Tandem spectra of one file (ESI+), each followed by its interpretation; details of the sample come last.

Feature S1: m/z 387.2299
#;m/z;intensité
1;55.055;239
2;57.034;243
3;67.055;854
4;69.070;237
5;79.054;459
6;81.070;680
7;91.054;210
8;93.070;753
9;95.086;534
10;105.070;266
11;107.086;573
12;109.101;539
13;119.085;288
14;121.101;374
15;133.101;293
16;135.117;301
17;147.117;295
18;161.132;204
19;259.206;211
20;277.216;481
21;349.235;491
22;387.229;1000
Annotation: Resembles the [M+K]+ spectrum of 3Beta-Hydroxy-23,24-Bisnorchol-5-Enic Acid (CC(C(=O)O)C1CCC2C3CC=C4CC(O)CCC4(C)C3CCC12C, m/z 385.2140); the precursor differs by +H2. (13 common, 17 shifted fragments) So [M+K]+ of C22H36O3. Treat the relationship as a lead only. tR 389 s.
Peak assignments: m/z 55.055 C4H7+; m/z 67.055 C5H7+; m/z 69.070 C5H9+; m/z 79.054 C6H7+; m/z 81.070 C6H9+; m/z 91.054 C7H7+; m/z 93.070 C7H9+; m/z 95.086 C7H11+; m/z 105.070 C8H9+; m/z 107.086 C8H11+; m/z 109.101 C8H13+; m/z 119.085 C9H11+; m/z 147.117 C11H15+; m/z 161.132 C12H17+; m/z 387.229 C22H36KO3+ (precursor)

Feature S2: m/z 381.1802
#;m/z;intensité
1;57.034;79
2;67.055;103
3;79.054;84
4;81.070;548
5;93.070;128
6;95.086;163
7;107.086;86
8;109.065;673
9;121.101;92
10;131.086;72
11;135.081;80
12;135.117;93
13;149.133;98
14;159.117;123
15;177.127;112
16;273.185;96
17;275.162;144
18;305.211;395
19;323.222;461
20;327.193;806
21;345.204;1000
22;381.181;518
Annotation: C19H31ClNaO4+; most likely C19H31ClO4 as [M+Na]+. No structure assigned. tR 390 s.
Peak assignments: m/z 57.034 C3H5O+; m/z 67.055 C5H7+; m/z 79.054 C6H7+; m/z 81.070 C6H9+; m/z 93.070 C7H9+; m/z 95.086 C7H11+; m/z 107.086 C8H11+; m/z 109.065 C7H9O+; m/z 131.086 C10H11+; m/z 135.081 C9H11O+; m/z 149.133 C11H17+; m/z 159.117 C12H15+; m/z 177.127 C12H17O+; m/z 273.185 C18H25O2+ loss of CH6ClNaO2; m/z 275.162 C15H24NaO3+ loss of C4H7ClO; m/z 305.211 C19H29O3+ loss of H2ClNaO; m/z 323.222 C19H31O4+ loss of ClNa; m/z 345.204 C19H30NaO4+ loss of HCl; m/z 381.181 C19H31ClNaO4+ (precursor)

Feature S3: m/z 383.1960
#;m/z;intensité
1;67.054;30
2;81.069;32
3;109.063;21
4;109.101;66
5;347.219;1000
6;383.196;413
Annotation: C19H33ClNaO4+; most likely C19H33ClO4 as [M+Na]+. No structure assigned. tR 398 s.
Peak assignments: m/z 109.101 C8H13+; m/z 347.219 C19H32NaO4+ loss of HCl; m/z 383.196 C19H33ClNaO4+ (precursor)

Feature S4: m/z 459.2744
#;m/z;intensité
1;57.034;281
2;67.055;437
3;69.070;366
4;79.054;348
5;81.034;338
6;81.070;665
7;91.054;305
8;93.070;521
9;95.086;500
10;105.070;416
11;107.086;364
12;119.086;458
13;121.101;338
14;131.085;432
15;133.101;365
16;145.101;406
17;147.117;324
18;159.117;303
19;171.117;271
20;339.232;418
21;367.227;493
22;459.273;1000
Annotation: Ion formula C27H39O6+; adduct and structure open. tR 403 s.
Peak assignments: m/z 57.034 C3H5O+; m/z 67.055 C5H7+; m/z 69.070 C5H9+; m/z 79.054 C6H7+; m/z 81.034 C5H5O+; m/z 81.070 C6H9+; m/z 91.054 C7H7+; m/z 93.070 C7H9+; m/z 95.086 C7H11+; m/z 105.070 C8H9+; m/z 107.086 C8H11+; m/z 119.086 C9H11+; m/z 131.085 C10H11+; m/z 145.101 C11H13+; m/z 147.117 C11H15+; m/z 159.117 C12H15+; m/z 171.117 C13H15+; m/z 339.232 C23H31O2+ loss of C4H8O4; m/z 367.227 C24H31O3+ loss of C3H8O3; m/z 459.273 C27H39O6+ (precursor)

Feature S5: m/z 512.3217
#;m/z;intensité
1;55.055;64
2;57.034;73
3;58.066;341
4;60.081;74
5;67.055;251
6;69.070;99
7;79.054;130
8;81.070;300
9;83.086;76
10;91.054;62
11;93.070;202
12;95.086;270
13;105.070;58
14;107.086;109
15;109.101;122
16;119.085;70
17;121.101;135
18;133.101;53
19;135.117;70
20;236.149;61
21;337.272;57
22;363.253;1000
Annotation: Ion formula C27H46NO8+; adduct and structure open. tR 405 s.
Peak assignments: m/z 55.055 C4H7+; m/z 57.034 C3H5O+; m/z 67.055 C5H7+; m/z 69.070 C5H9+; m/z 79.054 C6H7+; m/z 81.070 C6H9+; m/z 83.086 C6H11+; m/z 91.054 C7H7+; m/z 93.070 C7H9+; m/z 95.086 C7H11+; m/z 105.070 C8H9+; m/z 107.086 C8H11+; m/z 109.101 C8H13+; m/z 119.085 C9H11+; m/z 236.149 C10H22NO5+; m/z 363.253 C22H35O4+ loss of C5H11NO4

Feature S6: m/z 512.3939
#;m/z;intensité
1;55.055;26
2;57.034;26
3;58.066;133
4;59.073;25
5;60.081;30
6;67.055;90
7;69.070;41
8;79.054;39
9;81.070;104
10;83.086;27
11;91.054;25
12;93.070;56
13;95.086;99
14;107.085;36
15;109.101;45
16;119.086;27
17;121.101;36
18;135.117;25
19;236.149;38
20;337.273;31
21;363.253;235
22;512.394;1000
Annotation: Level 3: LDGTS 19:2 | C29H53NO6 | [M+H]+. tR 405 s.
Peak assignments: m/z 55.055 C4H7+; m/z 57.034 C3H5O+; m/z 58.066 C3H8N+; m/z 67.055 C5H7+; m/z 69.070 C5H9+; m/z 79.054 C6H7+; m/z 81.070 C6H9+; m/z 83.086 C6H11+; m/z 91.054 C7H7+; m/z 93.070 C7H9+; m/z 95.086 C7H11+; m/z 107.085 C8H11+; m/z 109.101 C8H13+; m/z 119.086 C9H11+; m/z 236.149 C10H22NO5+; m/z 337.273 C21H37O3+ loss of C8H17NO3; m/z 512.394 C29H54NO6+ (precursor)

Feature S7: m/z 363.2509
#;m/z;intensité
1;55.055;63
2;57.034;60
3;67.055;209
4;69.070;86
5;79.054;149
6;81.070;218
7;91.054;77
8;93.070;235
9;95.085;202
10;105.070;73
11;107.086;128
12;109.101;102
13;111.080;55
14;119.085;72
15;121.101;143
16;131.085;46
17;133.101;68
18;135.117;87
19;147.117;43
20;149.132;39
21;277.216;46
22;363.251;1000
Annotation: Ion formula C20H36NaO4+; adduct and structure open. Another ion of the same compound would help confirm this. tR 407 s.
Peak assignments: m/z 55.055 C4H7+; m/z 57.034 C3H5O+; m/z 67.055 C5H7+; m/z 69.070 C5H9+; m/z 79.054 C6H7+; m/z 81.070 C6H9+; m/z 91.054 C7H7+; m/z 93.070 C7H9+; m/z 95.085 C7H11+; m/z 105.070 C8H9+; m/z 107.086 C8H11+; m/z 109.101 C8H13+; m/z 111.080 C7H11O+; m/z 119.085 C9H11+; m/z 131.085 C10H11+; m/z 147.117 C11H15+; m/z 149.132 C11H17+; m/z 277.216 C18H29O2+ loss of C2H7NaO2; m/z 363.251 C20H36NaO4+ (precursor)

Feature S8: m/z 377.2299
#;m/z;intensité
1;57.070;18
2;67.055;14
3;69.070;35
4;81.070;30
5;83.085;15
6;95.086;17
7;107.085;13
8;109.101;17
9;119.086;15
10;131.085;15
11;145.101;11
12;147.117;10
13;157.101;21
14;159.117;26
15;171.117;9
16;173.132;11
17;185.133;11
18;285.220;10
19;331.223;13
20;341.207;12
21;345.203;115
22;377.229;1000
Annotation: C20H34NaO5+; most likely C20H34O5 as [M+Na]+. No structure assigned. tR 409 s.
Peak assignments: m/z 57.070 C4H9+; m/z 67.055 C5H7+; m/z 69.070 C5H9+; m/z 81.070 C6H9+; m/z 83.085 C6H11+; m/z 95.086 C7H11+; m/z 107.085 C8H11+; m/z 109.101 C8H13+; m/z 119.086 C9H11+; m/z 131.085 C10H11+; m/z 145.101 C11H13+; m/z 147.117 C11H15+; m/z 157.101 C12H13+; m/z 159.117 C12H15+; m/z 171.117 C13H15+; m/z 173.132 C13H17+; m/z 185.133 C14H17+ loss of C6H17NaO5; m/z 285.220 C18H30NaO+ loss of C2H4O4; m/z 331.223 C19H32NaO3+ loss of CH2O2; m/z 345.203 C19H30NaO4+ loss of CH4O; m/z 377.229 C20H34NaO5+ (precursor)

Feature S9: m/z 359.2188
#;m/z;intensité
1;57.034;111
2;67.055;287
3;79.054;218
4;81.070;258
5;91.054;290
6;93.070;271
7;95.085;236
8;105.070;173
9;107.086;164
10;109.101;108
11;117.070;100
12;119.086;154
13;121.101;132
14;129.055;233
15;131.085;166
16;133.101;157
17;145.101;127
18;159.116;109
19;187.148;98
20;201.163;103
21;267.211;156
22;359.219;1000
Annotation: Ion formula probably C20H32NaO4+. tR 417 s.
Peak assignments: m/z 57.034 C3H5O+; m/z 67.055 C5H7+; m/z 79.054 C6H7+; m/z 81.070 C6H9+; m/z 91.054 C7H7+; m/z 93.070 C7H9+; m/z 95.085 C7H11+; m/z 105.070 C8H9+; m/z 107.086 C8H11+; m/z 109.101 C8H13+; m/z 117.070 C9H9+; m/z 119.086 C9H11+; m/z 129.055 C6H9O3+; m/z 131.085 C10H11+; m/z 145.101 C11H13+; m/z 159.116 C12H15+; m/z 187.148 C14H19+ loss of C6H13NaO4; m/z 201.163 C15H21+ loss of C5H11NaO4; m/z 267.211 C20H27+ loss of H5NaO4; m/z 359.219 C20H32NaO4+ (precursor)

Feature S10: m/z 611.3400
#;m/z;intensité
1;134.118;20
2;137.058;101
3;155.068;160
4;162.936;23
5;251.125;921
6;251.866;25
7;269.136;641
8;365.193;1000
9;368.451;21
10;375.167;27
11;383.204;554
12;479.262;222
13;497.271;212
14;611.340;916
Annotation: C30H52NaO11+; most likely C30H52O11 as [M+Na]+. No structure assigned. tR 427 s.
Peak assignments: m/z 137.058 C6H10NaO2+; m/z 155.068 C6H12NaO3+; m/z 251.125 C12H20NaO4+; m/z 269.136 C12H22NaO5+; m/z 365.193 C18H30NaO6+; m/z 383.204 C18H32NaO7+; m/z 479.262 C24H40NaO8+ loss of C6H12O3; m/z 497.271 C24H42NaO9+ loss of C6H10O2; m/z 611.340 C30H52NaO11+ (precursor)
Chance of each structure for C30H52O11 [M+Na]+: CCC(C)C(O)C(=O)OC(C(=O)OC(C(=O)OC(C(=O)OC(C(=O)O)C(C)CC)C(C)CC)C(C)CC)C(C)CC (in silico), p=0.11; none of these, p=0.89

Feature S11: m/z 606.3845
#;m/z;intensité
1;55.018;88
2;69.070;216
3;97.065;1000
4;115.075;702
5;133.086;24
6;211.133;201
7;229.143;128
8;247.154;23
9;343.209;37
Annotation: C30H56NO11+; most likely C30H52O11 as [M+NH4]+. No structure assigned. tR 427 s.
Peak assignments: m/z 55.018 C3H3O+; m/z 69.070 C5H9+; m/z 97.065 C6H9O+; m/z 115.075 C6H11O2+; m/z 211.133 C12H19O3+; m/z 229.143 C12H21O4+

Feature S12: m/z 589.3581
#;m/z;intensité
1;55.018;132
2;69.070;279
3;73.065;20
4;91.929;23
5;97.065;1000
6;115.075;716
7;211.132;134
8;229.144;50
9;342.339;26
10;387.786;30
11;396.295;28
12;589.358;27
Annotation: Ion formula C30H53O11+; adduct and structure open. Another ion of the same compound would help confirm this. tR 428 s.
Peak assignments: m/z 55.018 C3H3O+; m/z 69.070 C5H9+; m/z 97.065 C6H9O+; m/z 115.075 C6H11O2+; m/z 211.132 C12H19O3+; m/z 229.144 C12H21O4+; m/z 589.358 C30H53O11+ (precursor)

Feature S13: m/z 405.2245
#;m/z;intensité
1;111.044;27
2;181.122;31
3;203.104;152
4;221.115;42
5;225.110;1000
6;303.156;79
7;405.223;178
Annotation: C21H34NaO6+; most likely C21H34O6 as [M+Na]+. No structure assigned. tR 430 s.
Peak assignments: m/z 203.104 C11H16NaO2+; m/z 221.115 C11H18NaO3+ loss of C10H16O3; m/z 225.110 C10H18NaO4+ loss of C11H16O2; m/z 303.156 C16H24NaO4+ loss of C5H10O2; m/z 405.223 C21H34NaO6+ (precursor)

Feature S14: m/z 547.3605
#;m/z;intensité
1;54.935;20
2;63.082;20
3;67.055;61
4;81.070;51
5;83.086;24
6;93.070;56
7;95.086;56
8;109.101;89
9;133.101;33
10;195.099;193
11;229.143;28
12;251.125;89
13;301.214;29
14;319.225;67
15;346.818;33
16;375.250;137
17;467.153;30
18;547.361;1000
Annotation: C30H52NaO7+; most likely C30H52O7 as [M+Na]+. No structure assigned. tR 439 s.
Peak assignments: m/z 67.055 C5H7+; m/z 81.070 C6H9+; m/z 83.086 C6H11+; m/z 93.070 C7H9+; m/z 95.086 C7H11+; m/z 109.101 C8H13+; m/z 195.099 C9H16NaO3+; m/z 229.143 C12H21O4+; m/z 251.125 C12H20NaO4+; m/z 301.214 C18H30NaO2+; m/z 319.225 C18H32NaO3+; m/z 375.250 C21H36NaO4+ loss of C9H16O3; m/z 547.361 C30H52NaO7+ (precursor)

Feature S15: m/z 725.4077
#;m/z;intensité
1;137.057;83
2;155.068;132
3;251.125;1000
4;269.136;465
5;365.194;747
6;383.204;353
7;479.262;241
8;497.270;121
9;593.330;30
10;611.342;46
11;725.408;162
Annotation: C36H62NaO13+; most likely C36H62O13 as [M+Na]+. No structure assigned. tR 462 s.
Peak assignments: m/z 137.057 C6H10NaO2+; m/z 155.068 C6H12NaO3+; m/z 251.125 C12H20NaO4+; m/z 269.136 C12H22NaO5+; m/z 365.194 C18H30NaO6+; m/z 383.204 C18H32NaO7+; m/z 479.262 C24H40NaO8+; m/z 611.342 C32H51O11+ loss of C4H11NaO2; m/z 725.408 C36H62NaO13+ (precursor)

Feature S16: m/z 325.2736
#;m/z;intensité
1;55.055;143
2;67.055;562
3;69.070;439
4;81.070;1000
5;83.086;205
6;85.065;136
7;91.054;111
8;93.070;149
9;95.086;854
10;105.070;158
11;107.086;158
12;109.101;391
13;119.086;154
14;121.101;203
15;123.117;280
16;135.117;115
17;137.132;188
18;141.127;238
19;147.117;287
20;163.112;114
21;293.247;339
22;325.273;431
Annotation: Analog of FA 18:2; mass difference +44.0262, +C2H4O. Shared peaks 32, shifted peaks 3. Ion C20H37O3+, neutral C20H36O3. The scaffold is a hypothesis. tR 480 s.
Peak assignments: m/z 55.055 C4H7+; m/z 67.055 C5H7+; m/z 69.070 C5H9+; m/z 81.070 C6H9+; m/z 83.086 C6H11+; m/z 85.065 C5H9O+; m/z 91.054 C7H7+; m/z 93.070 C7H9+; m/z 95.086 C7H11+; m/z 105.070 C8H9+; m/z 107.086 C8H11+; m/z 109.101 C8H13+; m/z 119.086 C9H11+; m/z 123.117 C9H15+; m/z 137.132 C10H17+ loss of C10H20O3; m/z 141.127 C9H17O+ loss of C11H20O2; m/z 147.117 C11H15+ loss of C9H22O3; m/z 163.112 C11H15O+ loss of C9H22O2; m/z 325.273 C20H37O3+ (precursor)

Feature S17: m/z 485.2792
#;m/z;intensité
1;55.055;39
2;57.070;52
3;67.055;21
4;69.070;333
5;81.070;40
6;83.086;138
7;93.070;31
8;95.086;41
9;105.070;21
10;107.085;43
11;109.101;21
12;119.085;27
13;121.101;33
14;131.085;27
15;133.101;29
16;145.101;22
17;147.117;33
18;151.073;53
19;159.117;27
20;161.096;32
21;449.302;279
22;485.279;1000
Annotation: C28H43ClNaO3+; most likely C28H43ClO3 as [M+Na]+. No structure assigned. tR 485 s.
Peak assignments: m/z 55.055 C4H7+; m/z 57.070 C4H9+; m/z 67.055 C5H7+; m/z 69.070 C5H9+; m/z 81.070 C6H9+; m/z 83.086 C6H11+; m/z 93.070 C7H9+; m/z 95.086 C7H11+; m/z 105.070 C8H9+; m/z 107.085 C8H11+; m/z 109.101 C8H13+; m/z 119.085 C9H11+; m/z 131.085 C10H11+; m/z 145.101 C11H13+; m/z 147.117 C11H15+; m/z 151.073 C7H12NaO2+; m/z 159.117 C12H15+; m/z 161.096 C11H13O+; m/z 449.302 C28H42NaO3+ loss of HCl; m/z 485.279 C28H43ClNaO3+ (precursor)
Chance of each structure for C28H43ClO3 [M+Na]+: Yonarasterol G, CC(C)C(C)C=CC(C)C1CCC2C3CC(Cl)C4(O)CC=CC(=O)C4(C)C3C(O)CC12C, p=0.19; none of these, p=0.81

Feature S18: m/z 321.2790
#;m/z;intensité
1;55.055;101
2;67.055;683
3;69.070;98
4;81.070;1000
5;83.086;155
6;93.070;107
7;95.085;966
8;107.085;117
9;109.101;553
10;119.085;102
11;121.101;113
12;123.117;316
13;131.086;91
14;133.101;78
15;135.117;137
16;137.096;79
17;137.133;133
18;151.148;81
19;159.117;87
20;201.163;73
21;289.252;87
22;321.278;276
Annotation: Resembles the [M+H-H2O]+ spectrum of FA 17:2;O (m/z 265.2162); the precursor differs by +C4H8. (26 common, 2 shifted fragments) Ion formula C21H37O2+. Reads as C4H8 more (longer chain). The scaffold is a hypothesis. tR 494 s.
Peak assignments: m/z 55.055 C4H7+; m/z 67.055 C5H7+; m/z 69.070 C5H9+; m/z 81.070 C6H9+; m/z 83.086 C6H11+; m/z 93.070 C7H9+; m/z 95.085 C7H11+; m/z 107.085 C8H11+; m/z 109.101 C8H13+; m/z 119.085 C9H11+; m/z 123.117 C9H15+ loss of C12H22O2; m/z 131.086 C10H11+ loss of C11H26O2; m/z 137.133 C10H17+ loss of C11H20O2; m/z 151.148 C11H19+ loss of C10H18O2; m/z 159.117 C12H15+ loss of C9H22O2; m/z 321.278 C21H37O2+ (precursor)

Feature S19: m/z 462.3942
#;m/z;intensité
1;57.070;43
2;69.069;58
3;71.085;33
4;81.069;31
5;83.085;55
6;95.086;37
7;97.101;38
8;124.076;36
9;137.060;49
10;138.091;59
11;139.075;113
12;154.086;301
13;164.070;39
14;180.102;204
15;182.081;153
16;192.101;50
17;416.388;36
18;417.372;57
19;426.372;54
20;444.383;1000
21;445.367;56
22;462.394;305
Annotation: Ion formula C29H52NO3+; adduct and structure open. tR 547 s.
Peak assignments: m/z 57.070 C4H9+; m/z 69.069 C5H9+; m/z 83.085 C6H11+; m/z 137.060 C8H9O2+; m/z 138.091 C8H12NO+; m/z 139.075 C8H11O2+; m/z 154.086 C8H12NO2+; m/z 180.102 C10H14NO2+; m/z 182.081 C9H12NO3+; m/z 192.101 C11H14NO2+; m/z 417.372 C28H49O2+ loss of CH3NO; m/z 426.372 C29H48NO+ loss of 2 H2O; m/z 444.383 C29H50NO2+ loss of H2O; m/z 445.367 C29H49O3+ loss of NH3; m/z 462.394 C29H52NO3+ (precursor)

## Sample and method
Source given for the study: environmental samples
MS platform: Q Exactive
Method: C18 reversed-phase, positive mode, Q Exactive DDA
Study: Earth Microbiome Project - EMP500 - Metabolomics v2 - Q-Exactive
